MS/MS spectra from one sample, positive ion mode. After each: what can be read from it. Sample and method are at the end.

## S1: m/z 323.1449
{"ions": [[85.029,17.3,"C4H5O2+"],[97.029,8.2,"C5H5O2+"],[123.055,14.7,"C6H7N2O+"],[127.039,14.9,"C6H7O3+ (C6H16N2O5 lost)"],[137.071,35.1,"C7H9N2O+ (C5H14O7 lost)"],[145.049,15.2,"C6H9O4+ (C6H14N2O4 lost)"],[151.086,8.2,"C8H11N2O+ (C4H12O7 lost)"],[153.067,6.9],[163.086,4.9,"C9H11N2O+ (C3H12O7 lost)"],[167.082,19.1,"C8H11N2O2+ (C4H12O6 lost)"],[179.082,21.2,"C9H11N2O2+ (C3H12O6 lost)"],[191.081,5.2,"C10H11N2O2+ (C2H12O6 lost)"],[197.092,33.8,"C9H13N2O3+ (C3H10O5 lost)"],[209.094,6.4],[215.102,100.0,"C9H15N2O4+ (C3H8O4 lost)"],[216.106,10.4],[227.104,9.8,"C10H15N2O4+ (C2H8O4 lost)"],[245.113,19.8,"C10H17N2O5+ (C2H6O3 lost)"],[269.114,8.0,"C12H17N2O5+ (3 H2O lost)"],[287.123,7.7],[305.135,35.8,"C12H21N2O7+ (H2O lost)"],[323.145,35.1,"C12H23N2O8+ (precursor)"]]}
Result: Ion C12H23N2O8+, likely [M+H]+ of C12H22N2O8; structure open. Estimated probability 0.97. RT 0.3 min.

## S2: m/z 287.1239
{"ions": [[133.076,16.8,"C8H9N2+ (C4H10O6 lost)"],[137.071,27.2,"C7H9N2O+ (C5H10O5 lost)"],[145.076,19.9,"C9H9N2+ (C3H10O6 lost)"],[147.056,13.2,"C8H7N2O+ (C4H12O5 lost)"],[149.071,68.7,"C8H9N2O+ (C4H10O5 lost)"],[152.057,91.4],[153.059,79.2],[161.071,45.6,"C9H9N2O+ (C3H10O5 lost)"],[162.076,15.0],[163.087,49.5,"C9H11N2O+ (C3H8O5 lost)"],[165.066,17.7,"C8H9N2O2+ (C4H10O4 lost)"],[173.070,33.6,"C10H9N2O+ (C2H10O5 lost)"],[175.086,13.9,"C10H11N2O+ (C2H8O5 lost)"],[179.081,20.8,"C9H11N2O2+ (C3H8O4 lost)"],[191.081,100.0,"C10H11N2O2+ (C2H8O4 lost)"],[197.091,31.5],[209.092,61.4,"C10H13N2O3+ (C2H6O3 lost)"],[227.102,25.0],[233.091,17.8],[251.103,17.0,"C12H15N2O4+ (2 H2O lost)"],[269.113,33.5,"C12H17N2O5+ (H2O lost)"],[287.124,63.4,"C12H19N2O6+ (precursor)"]]}
Result: Ion C12H19N2O6+, likely [M+H]+ of C12H18N2O6; structure open. Likely class: Diazines. Estimated probability 0.98. RT 0.4 min.
Candidates, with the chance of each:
  OCC(O)C=Cc1cnc(C(O)C(O)C(O)CO)cn1 as [M+H]+ 0.11
  Deoxyfructosazine, OCC(O)C(O)Cc1cnc(C(O)C(O)C(O)CO)cn1 as [M+H-H2O]+ 0.07
  OCC(O)C(O)C(O)c1cnc(CC=CC(O)O)cn1 as [M+H]+ 0.06
  OC=CC(O)Cc1cnc(C(O)C(O)C(O)CO)cn1 as [M+H]+ 0.04
  not listed 0.72

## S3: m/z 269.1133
{"ions": [[121.076,11.8,"C7H9N2+ (C5H8O5 lost)"],[132.069,11.4],[133.076,20.8,"C8H9N2+ (C4H8O5 lost)"],[134.084,21.8,"C8H10N2+•"],[136.062,27.8],[137.071,13.3,"C7H9N2O+ (C5H8O4 lost)"],[145.078,17.1],[147.054,17.7,"C8H7N2O+ (C4H10O4 lost)"],[149.071,100.0,"C8H9N2O+ (C4H8O4 lost)"],[150.078,24.2],[161.071,56.4,"C9H9N2O+ (C3H8O4 lost)"],[162.076,12.1],[163.086,58.4,"C9H11N2O+ (C3H6O4 lost)"],[173.071,18.8,"C10H9N2O+ (C2H8O4 lost)"],[177.066,37.4,"C9H9N2O2+ (C3H8O3 lost)"],[178.073,19.8,"C9H10N2O2+•"],[179.081,13.9,"C9H11N2O2+ (C3H6O3 lost)"],[191.081,52.4,"C10H11N2O2+ (C2H6O3 lost)"],[209.092,60.1,"C10H13N2O3+ (C2H4O2 lost)"],[210.100,28.9,"C10H14N2O3+•"],[221.092,55.6,"C11H13N2O3+ (CH4O2 lost)"],[269.113,44.8,"C12H17N2O5+ (precursor)"]]}
Result: Ion formula C12H17N2O5+; adduct and structure open. Estimated probability 0.98. RT 0.5 min.

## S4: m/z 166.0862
{"ions": [[77.039,2.3],[79.055,4.7,"C6H7+ (*c1ccccc1)"],[91.054,5.9,"C7H7+ benzyl/tropylium"],[93.070,5.3,"C7H9+ (*Cc1ccccc1)"],[95.050,5.2,"C6H7O+ (C3H5NO lost)"],[103.054,68.8,"C8H7+ (CH5NO2 lost)"],[104.058,5.2],[105.044,12.1],[107.051,2.0],[119.072,2.1],[120.081,100.0,"C8H10N+ phenylalanine immonium"],[121.084,9.3]]}
Result: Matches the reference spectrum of Phenylalanine. Formula C9H11NO2, ion [M+H]+, structure NC(Cc1ccccc1)C(=O)O. Belongs to Organic acids and derivatives > Carboxylic acids and derivatives. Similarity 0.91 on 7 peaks. RT 0.6 min.

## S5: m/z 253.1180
{"ions": [[119.059,13.5],[126.055,15.1,"C6H8NO2+ (C6H9NO2 lost)"],[132.068,13.6,"C8H8N2+•"],[133.076,21.1,"C8H9N2+ (C4H8O4 lost)"],[145.075,11.3,"C9H9N2+ (C3H8O4 lost)"],[147.043,15.3,"C9H7O2+ (C3H10N2O2 lost)"],[147.091,18.2,"C9H11N2+ (C3H6O4 lost)"],[161.071,99.7,"C9H9N2O+ (C3H8O3 lost)"],[162.078,19.6],[163.083,11.9],[175.086,100.0,"C10H11N2O+ (C2H6O3 lost)"],[176.089,18.9],[187.083,9.0],[189.099,24.3],[190.107,7.3],[193.095,9.6],[200.024,8.3],[205.097,39.7,"C11H13N2O2+ (CH4O2 lost)"],[217.097,32.0,"C12H13N2O2+ (2 H2O lost)"],[218.101,8.1],[235.106,18.9],[253.119,26.6,"C12H17N2O4+ (precursor)"]]}
Result: Ion C12H17N2O4+, likely [M+H]+ of C12H16N2O4; structure open. Estimated probability 0.97. RT 0.7 min.
Candidates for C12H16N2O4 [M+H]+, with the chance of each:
  1-(6-methyl-1H-benzimidazol-2-yl)butane-1,2,3,4-tetrol, Cc1ccc2nc(C(O)C(O)C(O)CO)[nH]c2c1 0.13
  not listed 0.87

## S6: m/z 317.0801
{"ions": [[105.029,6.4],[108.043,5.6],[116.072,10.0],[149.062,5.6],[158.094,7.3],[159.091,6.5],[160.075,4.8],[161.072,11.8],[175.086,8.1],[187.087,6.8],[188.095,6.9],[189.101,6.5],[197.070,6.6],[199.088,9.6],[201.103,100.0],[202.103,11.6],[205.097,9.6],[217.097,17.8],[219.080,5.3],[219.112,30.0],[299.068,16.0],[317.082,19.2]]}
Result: Not annotated. RT 0.8 min.

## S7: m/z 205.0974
{"ions": [[91.054,5.2,"C7H7+ (C4H6N2O2 lost)"],[115.054,18.0,"C9H7+ (C2H6N2O2 lost)"],[116.057,3.2],[117.059,12.3],[118.065,100.0,"C8H8N+ (*c1c[nH]c2ccccc12)"],[119.068,6.5],[130.065,18.3,"C9H8N+ indolylmethyl (quinolinium)"],[132.081,35.8,"C9H10N+ (*Cc1c[nH]c2ccccc12)"],[133.084,2.7],[142.065,25.9,"C10H8N+ (CH5NO2 lost)"],[143.073,52.8,"C10H9N+•"],[144.081,51.3,"C10H10N+ (CH3NO2 lost)"],[145.084,4.2],[146.060,97.8,"C9H8NO+ (C2H5NO lost)"],[147.062,8.4],[155.061,6.4],[159.091,17.0,"C10H11N2+ tryptophan immonium"],[160.076,4.3],[170.060,21.1,"C11H8NO+ (H2O + NH3 lost)"],[188.071,16.8,"C11H10NO2+ (NH3 lost)"],[189.074,2.4]]}
Result: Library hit: Tryptophan; C11H12N2O2; [M+H]+; NC(Cc1c[nH]c2ccccc12)C(=O)O. Class: Indoles and derivatives. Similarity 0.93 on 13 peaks. RT 1.0 min.

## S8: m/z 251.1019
{"ions": [[131.067,6.9],[133.077,4.7],[143.061,5.5,"C9H7N2+ (C3H8O4 lost)"],[145.076,9.8,"C9H9N2+ (C3H6O4 lost)"],[148.061,5.1,"C5H10NO4+ (C7H5N lost)"],[157.080,6.5],[159.092,8.2,"C10H11N2+ (C2H4O4 lost)"],[160.062,18.4],[161.071,100.0,"C9H9N2O+ (C3H6O3 lost)"],[162.075,9.1],[168.068,5.2],[173.071,33.6,"C10H9N2O+ (C2H6O3 lost)"],[174.079,4.8],[185.072,17.6],[186.078,9.4],[187.087,30.0,"C11H11N2O+ (CH2O2 + H2O lost)"],[189.065,6.8,"C10H9N2O2+ (C2H6O2 lost)"],[197.073,3.9],[203.082,10.8,"C11H11N2O2+ (CH4O2 lost)"],[215.081,33.3,"C12H11N2O2+ (2 H2O lost)"],[233.091,10.9],[251.101,8.4,"C12H15N2O4+ (precursor)"]]}
Result: Ion C12H15N2O4+, likely [M+H]+ of C12H14N2O4; structure open. Estimated probability 0.97. RT 2.9 min.
Candidates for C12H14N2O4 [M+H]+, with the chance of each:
  2-(furan-2-yl)-5-(2S,3S,4-trihydroxybutyl)pyrazine, OCC(O)C(O)Cc1cnc(-c2ccco2)cn1 0.19
  OCC(O)C(O)C(O)c1cnc2ccccc2n1 0.12
  2-(furan-2-yl)-6-(2S,3S,4-trihydroxybutyl)pyrazine, OCC(O)C(O)Cc1cncc(-c2ccco2)n1 0.09
  not listed 0.60

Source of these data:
Source given for the study: food metagenome
Mass spectrometer: maXis
This injection: method: C18 reverse phase, positive ESI, maXis Impact HD; extract: ethanol-water; material: food
Data set: GFOP - Food - Plate1-26;28
Tags: Food, Global FoodOmics, GFOP, Beverage
Accession: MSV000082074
